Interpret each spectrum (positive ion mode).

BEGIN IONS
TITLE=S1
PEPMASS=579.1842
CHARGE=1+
331.081 367 C17H15O7+
337.130 140 C17H21O7+
337.164 73
579.183 999 C29H32NaO11+ precursor
END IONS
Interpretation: Likely formula C29H32O11 ([M+Na]+, ion C29H32NaO11+). This ion alone may not settle the call. (p = 0.93). Eluted at 326 s.

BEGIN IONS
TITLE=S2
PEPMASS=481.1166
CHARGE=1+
167.070 47 C9H11O3+
229.086 108 C14H13O3+
247.096 242 C14H15O4+
263.107 44 C18H15O2+
291.101 109 C19H15O3+
319.096 91 C20H15O4+
323.128 96 C20H19O4+
330.110 64
336.099 52
351.123 159 C21H19O5+
352.132 46
353.103 60 C20H17O6+
368.125 170 C21H20O6+•
383.149 999 C22H23O6+
481.115 80 C22H25O10S+ precursor
END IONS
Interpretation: Ion formula C22H25O10S+; adduct and structure open. (p = 0.96). Eluted at 369 s.

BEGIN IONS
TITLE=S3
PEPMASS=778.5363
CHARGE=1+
86.097 346 C5H12N+
146.982 999 C2H5NaO4P+
184.073 371
236.149 137 C10H22NO5+
463.224 44 C23H37NaO6P+
482.384 76
496.400 58
500.394 345
514.411 130
573.488 202
595.469 754
719.462 280 C39H69NaO8P+
778.531 245 C42H78NNaO8P+ precursor
END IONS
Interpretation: Likely formula C42H78NO8P ([M+Na]+, ion C42H78NNaO8P+). Likely class: Glycerophospholipids. (p = 0.94). Eluted at 497 s.

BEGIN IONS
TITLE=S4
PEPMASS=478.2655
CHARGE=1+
69.071 135 C5H9+
73.029 48 C3H5O2+
85.029 44 C4H5O2+
93.070 266 C7H9+
97.029 52 C5H5O2+
107.086 490 C8H11+
121.101 355 C9H13+
133.050 81 C5H9O4+
145.050 65 C6H9O4+
149.132 999 C11H17+
END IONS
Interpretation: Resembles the [M+NH4]+ spectrum of Linalyl beta-vicianoside (C=CC(C)(CCC=C(C)C)OC1OC(COC2OCC(O)C(O)C2O)C(O)C(O)C1O, m/z 466.2647); the precursor differs by +C. 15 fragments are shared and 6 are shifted. Formula C22H36O10, [M+NH4]+. The formula is firmer than the structure. Eluted at 321 s.

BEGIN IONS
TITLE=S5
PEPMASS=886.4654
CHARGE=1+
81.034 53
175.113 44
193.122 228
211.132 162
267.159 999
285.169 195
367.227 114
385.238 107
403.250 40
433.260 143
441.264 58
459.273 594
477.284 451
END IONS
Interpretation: Not annotated. Eluted at 331 s.

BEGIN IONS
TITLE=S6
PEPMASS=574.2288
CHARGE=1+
121.028 173 C7H5O2+
167.071 118 C9H11O3+
217.086 53 C13H13O3+
229.086 121 C14H13O3+
247.096 50 C14H15O4+
291.104 70
319.095 50 C20H15O4+
323.128 70 C20H19O4+
336.098 74
351.122 150 C21H19O5+
368.124 86
383.149 999 C22H23O6+
401.160 98 C22H25O7+
476.248 48
END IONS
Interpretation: Likely formula C29H32O11 ([M+NH4]+, ion C29H36NO11+). (p = 0.96). Eluted at 326 s.
Candidates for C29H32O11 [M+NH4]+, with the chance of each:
SP(8-8)S, COc1cc(C(O)C2COC(c3cc(OC)c(O)c(OC)c3)C2COC(=O)c2ccc(O)cc2)cc(OC)c1O, p=0.25
something else, p=0.75

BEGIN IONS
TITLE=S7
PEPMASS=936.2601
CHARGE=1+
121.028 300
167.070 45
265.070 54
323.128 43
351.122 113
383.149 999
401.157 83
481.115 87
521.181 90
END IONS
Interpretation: No confident match or formula. Eluted at 318 s.

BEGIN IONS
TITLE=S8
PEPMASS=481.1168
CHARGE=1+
229.086 127 C14H13O3+
247.096 182 C14H15O4+
263.107 53 C18H15O2+
291.101 103 C19H15O3+
319.097 77 C20H15O4+
323.127 94 C20H19O4+
327.053 40 C14H15O7S+
330.109 60
336.099 44
337.107 48 C20H17O5+
351.122 130 C21H19O5+
353.101 53 C20H17O6+
368.125 179 C21H20O6+•
383.149 999 C22H23O6+
481.115 67 C22H25O10S+ precursor
END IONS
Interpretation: Ion formula C22H25O10S+; adduct and structure open. (p = 0.96). Eluted at 327 s.

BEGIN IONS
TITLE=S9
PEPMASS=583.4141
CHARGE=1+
93.070 89 C7H9+
95.086 141 C7H11+
119.086 113 C9H11+
121.101 162 C9H13+
133.101 87 C10H13+
145.101 112 C11H13+
151.075 134 C9H11O2+
157.101 138 C12H13+
159.117 97 C12H15+
165.091 270 C10H13O2+
185.133 116 C14H17+
203.143 207 C14H19O+
221.153 860 C14H21O2+
403.300 140 C29H39O+
491.351 97 C33H47O3+
503.350 88 C34H47O3+
565.403 263 C40H53O2+
583.414 999 C40H55O3+ precursor
END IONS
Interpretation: Likely formula C40H54O3 ([M+H]+, ion C40H55O3+). Likely class: Prenol lipids. (p = 0.80). Eluted at 507 s.

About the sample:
Organism or sample type: Goeppertia zebrina
Mass spectrometer: Orbitrap Fusion
Material: leaf
Setting: botanical garden, adult live plants
Dataset: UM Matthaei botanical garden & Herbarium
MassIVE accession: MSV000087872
